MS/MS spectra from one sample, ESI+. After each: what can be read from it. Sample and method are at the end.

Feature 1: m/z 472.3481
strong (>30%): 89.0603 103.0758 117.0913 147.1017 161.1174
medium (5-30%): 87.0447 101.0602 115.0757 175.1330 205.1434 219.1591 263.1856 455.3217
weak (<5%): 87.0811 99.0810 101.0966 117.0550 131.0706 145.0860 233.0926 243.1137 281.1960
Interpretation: C22H50NO9+; most likely C22H46O9 as [M+NH4]+. No structure assigned. Class: Organooxygen compounds. (p = 0.94). Retention 6.5 min.
Annotated peaks: 455.3217 C22H47O9+; 219.1591 C11H23O4+; 205.1434 C10H21O4+; 175.1330 C9H19O3+; 161.1174 C8H17O3+; 147.1017 C7H15O3+; 117.0913 C6H13O2+; 115.0757 C6H11O2+; 103.0758 C5H11O2+; 101.0602 C5H9O2+; 89.0603 C4H9O2+; 87.0447 C4H7O2+

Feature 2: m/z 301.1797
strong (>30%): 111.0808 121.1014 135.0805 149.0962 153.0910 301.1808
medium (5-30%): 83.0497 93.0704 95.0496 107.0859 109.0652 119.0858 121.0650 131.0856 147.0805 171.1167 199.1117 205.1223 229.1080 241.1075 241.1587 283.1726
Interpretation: Ion formula C19H25O3+; adduct and structure open. (p = 1.00). Retention 6.5 min.
Annotated peaks: 301.1808 precursor; 241.1587 C17H21O+; 205.1223 C13H17O2+; 199.1117 C14H15O+; 171.1167 C13H15+; 153.0910 C9H13O2+; 147.0805 C10H11O+; 131.0856 C10H11+; 121.0650 C8H9O+; 119.0858 C9H11+; 111.0808 C7H11O+; 109.0652 C7H9O+; 107.0859 C8H11+; 95.0496 C6H7O+; 93.0704 C7H9+; 83.0497 C5H7O+

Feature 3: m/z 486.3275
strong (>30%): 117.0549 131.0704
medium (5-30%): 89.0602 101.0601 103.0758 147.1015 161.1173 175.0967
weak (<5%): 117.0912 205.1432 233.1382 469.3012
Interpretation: C22H48NO10+; most likely C22H44O10 as [M+NH4]+. No structure assigned. Class: Carboxylic acids and derivatives. (p = 0.98). Retention 6.5 min.
Annotated peaks: 175.0967 C8H15O4+; 161.1173 C8H17O3+; 147.1015 C7H15O3+; 131.0704 C6H11O3+; 117.0549 C5H9O3+; 103.0758 C5H11O2+; 101.0601 C5H9O2+; 89.0602 C4H9O2+
Structure candidates for C22H44O10 [M+NH4]+, most likely first: COCCOCCOCCOCCOCCOCCOCCOCCC(=O)OC(C)(C)C, p=0.16; CCCCOCCOCCOCCOCCOCCOCCOCCOCCC(=O)OC, p=0.11; CCOC(=O)CCOCCOCCOCCOCCOCCOCCOCCOC(C)C, p=0.05; none of these, p=0.68

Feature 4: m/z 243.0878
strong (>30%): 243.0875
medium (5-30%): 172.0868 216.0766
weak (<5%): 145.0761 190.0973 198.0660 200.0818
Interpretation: [M+H]+, C12H10N4O2, Cc1cc2nc3[nH]c(=O)[nH]c(=O)c3nc2cc1C, lumichrome [level 2]. Class: Pteridines and derivatives. Retention 6.5 min.
Annotated peaks: 243.0875 precursor; 216.0766 C11H10N3O2+; 200.0818 C11H10N3O+; 198.0660 C11H8N3O+; 172.0868 C10H10N3+

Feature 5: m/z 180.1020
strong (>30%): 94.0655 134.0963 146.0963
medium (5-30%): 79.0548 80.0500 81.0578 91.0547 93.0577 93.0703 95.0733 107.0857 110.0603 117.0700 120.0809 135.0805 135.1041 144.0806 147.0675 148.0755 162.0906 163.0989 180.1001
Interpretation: C10H14NO2+; most likely C10H13NO2 as [M+H]+. No structure assigned. (p = 0.97). Retention 6.5 min.
Annotated peaks: 180.1001 precursor; 162.0906 C10H12NO+; 148.0755 C9H10NO+; 144.0806 C10H10N+; 135.1041 C9H13N+•; 134.0963 C9H12N+; 120.0809 C8H10N+; 117.0700 C9H9+; 110.0603 C6H8NO+; 107.0857 C8H11+; 94.0655 C6H8N+; 93.0703 C7H9+; 91.0547 C7H7+; 80.0500 C5H6N+; 79.0548 C6H7+

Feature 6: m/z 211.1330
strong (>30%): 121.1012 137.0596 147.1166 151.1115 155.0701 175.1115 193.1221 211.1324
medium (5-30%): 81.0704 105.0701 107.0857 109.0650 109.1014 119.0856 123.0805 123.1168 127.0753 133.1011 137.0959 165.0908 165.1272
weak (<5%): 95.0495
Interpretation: C12H19O3+; most likely C12H18O3 as [M+H]+. No structure assigned. (p = 0.78). Retention 6.6 min.
Annotated peaks: 211.1324 precursor; 193.1221 C12H17O2+; 175.1115 C12H15O+; 165.1272 C11H17O+; 165.0908 C10H13O2+; 155.0701 C8H11O3+; 151.1115 C10H15O+; 147.1166 C11H15+; 137.0959 C9H13O+; 137.0596 C8H9O2+; 127.0753 C7H11O2+; 123.1168 C9H15+; 119.0856 C9H11+; 109.1014 C8H13+; 109.0650 C7H9O+; 107.0857 C8H11+; 105.0701 C8H9+; 95.0495 C6H7O+; 81.0704 C6H9+

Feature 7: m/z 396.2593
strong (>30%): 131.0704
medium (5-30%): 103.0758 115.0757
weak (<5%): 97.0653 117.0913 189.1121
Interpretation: Best ion formula, uncertain: C18H38NO8+. (p = 0.65). Retention 6.6 min.
Annotated peaks: 189.1121 C9H17O4+; 131.0704 C6H11O3+; 115.0757 C6H11O2+; 103.0758 C5H11O2+

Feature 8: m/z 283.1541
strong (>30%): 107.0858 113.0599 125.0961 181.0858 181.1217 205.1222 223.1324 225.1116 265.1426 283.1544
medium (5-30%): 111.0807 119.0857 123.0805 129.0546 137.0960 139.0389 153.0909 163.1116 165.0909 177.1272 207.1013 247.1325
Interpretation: Ion formula C15H23O5+; adduct and structure open. (p = 1.00). Retention 6.6 min.
Annotated peaks: 283.1544 precursor; 265.1426 C15H21O4+; 247.1325 C15H19O3+; 225.1116 C12H17O4+; 223.1324 C13H19O3+; 207.1013 C12H15O3+; 205.1222 C13H17O2+; 181.1217 C11H17O2+; 181.0858 C10H13O3+; 177.1272 C12H17O+; 165.0909 C10H13O2+; 163.1116 C11H15O+; 153.0909 C9H13O2+; 139.0389 C7H7O3+; 137.0960 C9H13O+; 129.0546 C6H9O3+; 125.0961 C8H13O+; 119.0857 C9H11+; 113.0599 C6H9O2+; 111.0807 C7H11O+; 107.0858 C8H11+

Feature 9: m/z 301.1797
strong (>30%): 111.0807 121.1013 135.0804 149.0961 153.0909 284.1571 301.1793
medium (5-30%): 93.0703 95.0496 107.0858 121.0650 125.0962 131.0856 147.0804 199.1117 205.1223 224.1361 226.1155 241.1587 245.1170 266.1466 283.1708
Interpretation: Ion formula C19H25O3+; adduct and structure open. (p = 1.00). Retention 6.6 min.
Annotated peaks: 301.1793 precursor; 245.1170 C15H17O3+; 241.1587 C17H21O+; 205.1223 C13H17O2+; 199.1117 C14H15O+; 153.0909 C9H13O2+; 147.0804 C10H11O+; 131.0856 C10H11+; 125.0962 C8H13O+; 121.0650 C8H9O+; 111.0807 C7H11O+; 107.0858 C8H11+; 95.0496 C6H7O+; 93.0703 C7H9+

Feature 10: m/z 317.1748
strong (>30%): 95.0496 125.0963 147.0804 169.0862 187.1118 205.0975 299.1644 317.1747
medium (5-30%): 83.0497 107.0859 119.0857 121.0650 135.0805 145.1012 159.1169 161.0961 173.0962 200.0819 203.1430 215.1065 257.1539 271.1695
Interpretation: Ion formula C19H25O4+; adduct and structure open. (p = 1.00). Retention 6.6 min.
Annotated peaks: 317.1747 precursor; 299.1644 C19H23O3+; 271.1695 C18H23O2+; 257.1539 C17H21O2+; 215.1065 C14H15O2+; 203.1430 C14H19O+; 187.1118 C13H15O+; 173.0962 C12H13O+; 169.0862 C9H13O3+; 161.0961 C11H13O+; 159.1169 C12H15+; 147.0804 C10H11O+; 125.0963 C8H13O+; 121.0650 C8H9O+; 119.0857 C9H11+; 107.0859 C8H11+; 95.0496 C6H7O+; 83.0497 C5H7O+

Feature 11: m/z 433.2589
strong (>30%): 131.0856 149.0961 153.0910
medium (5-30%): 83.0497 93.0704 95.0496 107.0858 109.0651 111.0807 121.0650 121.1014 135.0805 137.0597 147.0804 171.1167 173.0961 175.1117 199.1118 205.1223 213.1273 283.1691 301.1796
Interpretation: Ion formula C25H37O6+; adduct and structure open. (p = 1.00). Retention 6.6 min.
Annotated peaks: 301.1796 C19H25O3+; 283.1691 C19H23O2+; 213.1273 C15H17O+; 205.1223 C13H17O2+; 199.1118 C14H15O+; 175.1117 C12H15O+; 173.0961 C12H13O+; 171.1167 C13H15+; 153.0910 C9H13O2+; 147.0804 C10H11O+; 137.0597 C8H9O2+; 131.0856 C10H11+; 121.0650 C8H9O+; 111.0807 C7H11O+; 109.0651 C7H9O+; 107.0858 C8H11+; 95.0496 C6H7O+; 93.0704 C7H9+; 83.0497 C5H7O+

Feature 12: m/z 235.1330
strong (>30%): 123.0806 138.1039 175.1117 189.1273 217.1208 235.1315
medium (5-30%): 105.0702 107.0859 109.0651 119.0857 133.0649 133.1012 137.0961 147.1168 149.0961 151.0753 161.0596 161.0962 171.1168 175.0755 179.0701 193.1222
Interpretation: C14H19O3+; most likely C14H18O3 as [M+H]+. No structure assigned. (p = 0.78). Retention 6.6 min.
Annotated peaks: 235.1315 precursor; 193.1222 C12H17O2+; 189.1273 C13H17O+; 179.0701 C10H11O3+; 175.1117 C12H15O+; 175.0755 C11H11O2+; 171.1168 C13H15+; 161.0962 C11H13O+; 161.0596 C10H9O2+; 151.0753 C9H11O2+; 147.1168 C11H15+; 137.0961 C9H13O+; 133.0649 C9H9O+; 119.0857 C9H11+; 109.0651 C7H9O+; 107.0859 C8H11+; 105.0702 C8H9+

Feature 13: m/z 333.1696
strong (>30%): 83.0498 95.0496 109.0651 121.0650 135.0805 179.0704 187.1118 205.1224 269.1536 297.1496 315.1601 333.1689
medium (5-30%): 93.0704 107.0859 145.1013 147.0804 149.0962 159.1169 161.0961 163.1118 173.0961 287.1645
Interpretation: Ion formula C19H25O5+; adduct and structure open. (p = 1.00). Retention 6.6 min.
Annotated peaks: 333.1689 precursor; 315.1601 C19H23O4+; 297.1496 C19H21O3+; 287.1645 C18H23O3+; 269.1536 C18H21O2+; 205.1224 C13H17O2+; 187.1118 C13H15O+; 179.0704 C10H11O3+; 173.0961 C12H13O+; 163.1118 C11H15O+; 161.0961 C11H13O+; 159.1169 C12H15+; 147.0804 C10H11O+; 121.0650 C8H9O+; 109.0651 C7H9O+; 107.0859 C8H11+; 95.0496 C6H7O+; 93.0704 C7H9+; 83.0498 C5H7O+

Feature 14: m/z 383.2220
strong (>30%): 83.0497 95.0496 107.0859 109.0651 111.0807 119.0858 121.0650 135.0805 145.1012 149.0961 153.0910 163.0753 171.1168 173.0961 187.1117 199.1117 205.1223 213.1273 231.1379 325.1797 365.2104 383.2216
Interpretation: Ion formula C24H31O4+; adduct and structure open. (p = 1.00). Retention 6.6 min.
Annotated peaks: 383.2216 precursor; 365.2104 C24H29O3+; 325.1797 C21H25O3+; 231.1379 C15H19O2+; 213.1273 C15H17O+; 205.1223 C13H17O2+; 199.1117 C14H15O+; 187.1117 C13H15O+; 173.0961 C12H13O+; 171.1168 C13H15+; 163.0753 C10H11O2+; 153.0910 C9H13O2+; 121.0650 C8H9O+; 119.0858 C9H11+; 111.0807 C7H11O+; 109.0651 C7H9O+; 107.0859 C8H11+; 95.0496 C6H7O+; 83.0497 C5H7O+

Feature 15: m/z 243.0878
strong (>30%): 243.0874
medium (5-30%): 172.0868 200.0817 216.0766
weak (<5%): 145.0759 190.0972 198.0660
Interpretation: Level 2: lumichrome | C12H10N4O2 | [M+H]+ | Cc1cc2nc3[nH]c(=O)[nH]c(=O)c3nc2cc1C. (Pteridines and derivatives). Retention 6.6 min.
Annotated peaks: 243.0874 precursor; 216.0766 C11H10N3O2+; 200.0817 C11H10N3O+; 198.0660 C11H8N3O+; 172.0868 C10H10N3+

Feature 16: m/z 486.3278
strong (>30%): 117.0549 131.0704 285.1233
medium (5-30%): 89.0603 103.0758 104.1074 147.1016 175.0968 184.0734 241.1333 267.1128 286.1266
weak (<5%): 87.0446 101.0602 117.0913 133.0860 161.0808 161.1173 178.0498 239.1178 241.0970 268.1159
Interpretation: C22H48NO10+; most likely C22H44O10 as [M+NH4]+. No structure assigned. Class: Carboxylic acids and derivatives. (p = 0.94). Retention 6.6 min.
Annotated peaks: 175.0968 C8H15O4+; 147.1016 C7H15O3+; 131.0704 C6H11O3+; 117.0549 C5H9O3+; 103.0758 C5H11O2+; 89.0603 C4H9O2+
Structure candidates for C22H44O10 [M+NH4]+, most likely first: COCCOCCOCCOCCOCCOCCOCCOCCC(=O)OC(C)(C)C, p=0.16; CCCCOCCOCCOCCOCCOCCOCCOCCOCCC(=O)OC, p=0.11; CCOC(=O)CCOCCOCCOCCOCCOCCOCCOCCOC(C)C, p=0.05; none of these, p=0.68

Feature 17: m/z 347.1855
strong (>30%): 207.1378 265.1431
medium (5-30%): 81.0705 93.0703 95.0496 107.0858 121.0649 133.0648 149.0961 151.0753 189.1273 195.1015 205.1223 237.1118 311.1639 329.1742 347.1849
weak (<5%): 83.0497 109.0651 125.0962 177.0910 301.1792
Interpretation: Ion formula C20H27O5+; adduct and structure open. (p = 1.00). Retention 6.7 min.
Annotated peaks: 347.1849 precursor; 329.1742 C20H25O4+; 311.1639 C20H23O3+; 301.1792 C19H25O3+; 265.1431 C15H21O4+; 237.1118 C13H17O4+; 207.1378 C13H19O2+; 205.1223 C13H17O2+; 195.1015 C11H15O3+; 189.1273 C13H17O+; 177.0910 C11H13O2+; 151.0753 C9H11O2+; 133.0648 C9H9O+; 125.0962 C8H13O+; 121.0649 C8H9O+; 109.0651 C7H9O+; 107.0858 C8H11+; 95.0496 C6H7O+; 93.0703 C7H9+; 83.0497 C5H7O+; 81.0705 C6H9+

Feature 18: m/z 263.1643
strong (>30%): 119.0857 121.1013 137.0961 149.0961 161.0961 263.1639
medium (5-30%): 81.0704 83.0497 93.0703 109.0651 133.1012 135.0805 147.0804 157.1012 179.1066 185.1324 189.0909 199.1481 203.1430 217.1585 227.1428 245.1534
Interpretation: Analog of Rupestonic acid (C=C(C(=O)O)C1CCC(C)C2CC(=O)C(C)=C2C1); mass difference +14.0157, +CH2. Formula C16H22O3, [M+H]+. The scaffold is a hypothesis. Retention 6.7 min.
Annotated peaks: 263.1639 precursor; 245.1534 C16H21O2+; 227.1428 C16H19O+; 217.1585 C15H21O+; 203.1430 C14H19O+; 199.1481 C15H19+; 189.0909 C12H13O2+; 185.1324 C14H17+; 161.0961 C11H13O+; 157.1012 C12H13+; 147.0804 C10H11O+; 137.0961 C9H13O+; 119.0857 C9H11+; 109.0651 C7H9O+; 93.0703 C7H9+; 83.0497 C5H7O+; 81.0704 C6H9+

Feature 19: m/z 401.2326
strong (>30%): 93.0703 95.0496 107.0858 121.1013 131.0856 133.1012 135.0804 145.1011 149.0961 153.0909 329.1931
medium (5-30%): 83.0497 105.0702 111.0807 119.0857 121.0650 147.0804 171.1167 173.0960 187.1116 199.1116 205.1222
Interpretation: C24H33O5+; most likely C24H32O5 as [M+H]+. No structure assigned. (p = 0.92). Retention 6.7 min.
Annotated peaks: 205.1222 C13H17O2+; 199.1116 C14H15O+; 187.1116 C13H15O+; 173.0960 C12H13O+; 171.1167 C13H15+; 153.0909 C9H13O2+; 147.0804 C10H11O+; 131.0856 C10H11+; 121.0650 C8H9O+; 119.0857 C9H11+; 111.0807 C7H11O+; 107.0858 C8H11+; 105.0702 C8H9+; 95.0496 C6H7O+; 93.0703 C7H9+; 83.0497 C5H7O+

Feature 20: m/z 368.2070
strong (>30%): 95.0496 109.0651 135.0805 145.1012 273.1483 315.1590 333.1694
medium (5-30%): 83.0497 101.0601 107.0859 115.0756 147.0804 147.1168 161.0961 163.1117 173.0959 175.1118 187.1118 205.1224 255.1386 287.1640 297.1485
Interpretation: Ion formula C19H30NO6+; adduct and structure open. (p = 1.00). Retention 6.7 min.
Annotated peaks: 333.1694 C19H25O5+; 315.1590 C19H23O4+; 297.1485 C19H21O3+; 287.1640 C18H23O3+; 273.1483 C17H21O3+; 255.1386 C17H19O2+; 205.1224 C13H17O2+; 187.1118 C13H15O+; 175.1118 C12H15O+; 173.0959 C12H13O+; 163.1117 C11H15O+; 161.0961 C11H13O+; 147.1168 C11H15+; 147.0804 C10H11O+; 115.0756 C6H11O2+; 109.0651 C7H9O+; 107.0859 C8H11+; 101.0601 C5H9O2+; 95.0496 C6H7O+; 83.0497 C5H7O+

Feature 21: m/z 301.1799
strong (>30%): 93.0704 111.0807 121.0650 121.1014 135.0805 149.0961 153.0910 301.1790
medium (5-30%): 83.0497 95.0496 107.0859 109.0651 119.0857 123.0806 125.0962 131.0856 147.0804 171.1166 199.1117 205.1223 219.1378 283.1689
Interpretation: Ion formula C19H25O3+; adduct and structure open. (p = 1.00). Retention 6.7 min.
Annotated peaks: 301.1790 precursor; 283.1689 C19H23O2+; 219.1378 C14H19O2+; 205.1223 C13H17O2+; 199.1117 C14H15O+; 171.1166 C13H15+; 153.0910 C9H13O2+; 147.0804 C10H11O+; 131.0856 C10H11+; 125.0962 C8H13O+; 121.0650 C8H9O+; 119.0857 C9H11+; 111.0807 C7H11O+; 109.0651 C7H9O+; 107.0859 C8H11+; 95.0496 C6H7O+; 93.0704 C7H9+; 83.0497 C5H7O+

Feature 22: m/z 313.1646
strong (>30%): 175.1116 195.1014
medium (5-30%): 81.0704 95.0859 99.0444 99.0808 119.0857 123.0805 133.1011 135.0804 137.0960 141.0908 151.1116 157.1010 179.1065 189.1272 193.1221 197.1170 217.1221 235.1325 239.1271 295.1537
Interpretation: Ion formula C16H25O6+; adduct and structure open. (p = 1.00). Retention 6.7 min.
Annotated peaks: 295.1537 C16H23O5+; 239.1271 C13H19O4+; 235.1325 C14H19O3+; 217.1221 C14H17O2+; 197.1170 C11H17O3+; 195.1014 C11H15O3+; 193.1221 C12H17O2+; 189.1272 C13H17O+; 179.1065 C11H15O2+; 175.1116 C12H15O+; 157.1010 C12H13+; 151.1116 C10H15O+; 141.0908 C8H13O2+; 137.0960 C9H13O+; 119.0857 C9H11+; 99.0808 C6H11O+; 99.0444 C5H7O2+; 95.0859 C7H11+; 81.0704 C6H9+

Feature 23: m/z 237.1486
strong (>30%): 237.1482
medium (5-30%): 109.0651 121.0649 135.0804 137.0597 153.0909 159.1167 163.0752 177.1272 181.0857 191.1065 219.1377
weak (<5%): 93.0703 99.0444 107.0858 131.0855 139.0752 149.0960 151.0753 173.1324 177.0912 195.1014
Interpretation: C14H21O3+; most likely C14H20O3 as [M+H]+. No structure assigned. (p = 0.90). Retention 6.7 min.
Annotated peaks: 237.1482 precursor; 219.1377 C14H19O2+; 195.1014 C11H15O3+; 191.1065 C12H15O2+; 181.0857 C10H13O3+; 177.1272 C12H17O+; 177.0912 C11H13O2+; 173.1324 C13H17+; 163.0752 C10H11O2+; 159.1167 C12H15+; 153.0909 C9H13O2+; 151.0753 C9H11O2+; 139.0752 C8H11O2+; 137.0597 C8H9O2+; 131.0855 C10H11+; 121.0649 C8H9O+; 109.0651 C7H9O+; 107.0858 C8H11+; 99.0444 C5H7O2+; 93.0703 C7H9+

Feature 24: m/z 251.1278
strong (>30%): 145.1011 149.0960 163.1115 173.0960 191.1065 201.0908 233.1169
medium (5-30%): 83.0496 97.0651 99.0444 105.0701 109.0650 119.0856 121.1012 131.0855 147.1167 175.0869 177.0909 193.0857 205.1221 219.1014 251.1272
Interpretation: C14H19O4+; most likely C14H18O4 as [M+H]+. No structure assigned. (p = 0.80). Retention 6.7 min.
Annotated peaks: 251.1272 precursor; 233.1169 C14H17O3+; 219.1014 C13H15O3+; 205.1221 C13H17O2+; 201.0908 C13H13O2+; 193.0857 C11H13O3+; 191.1065 C12H15O2+; 177.0909 C11H13O2+; 173.0960 C12H13O+; 163.1115 C11H15O+; 147.1167 C11H15+; 131.0855 C10H11+; 119.0856 C9H11+; 109.0650 C7H9O+; 105.0701 C8H9+; 99.0444 C5H7O2+; 97.0651 C6H9O+; 83.0496 C5H7O+

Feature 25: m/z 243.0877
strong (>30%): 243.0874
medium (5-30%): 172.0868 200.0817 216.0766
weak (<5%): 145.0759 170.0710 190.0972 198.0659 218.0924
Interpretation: Neutral formula C12H10N4O2 ([M+H]+); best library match lumichrome, SMILES Cc1cc2nc3[nH]c(=O)[nH]c(=O)c3nc2cc1C. Class: Pteridines and derivatives. Retention 6.7 min.
Annotated peaks: 243.0874 precursor; 216.0766 C11H10N3O2+; 200.0817 C11H10N3O+; 198.0659 C11H8N3O+; 172.0868 C10H10N3+

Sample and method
Source given for the study: Bacillariophyta
Instrument: Q Exactive
Preparation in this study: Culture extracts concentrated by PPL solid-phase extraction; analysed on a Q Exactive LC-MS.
Extract: PPL solid-phase extraction
Title: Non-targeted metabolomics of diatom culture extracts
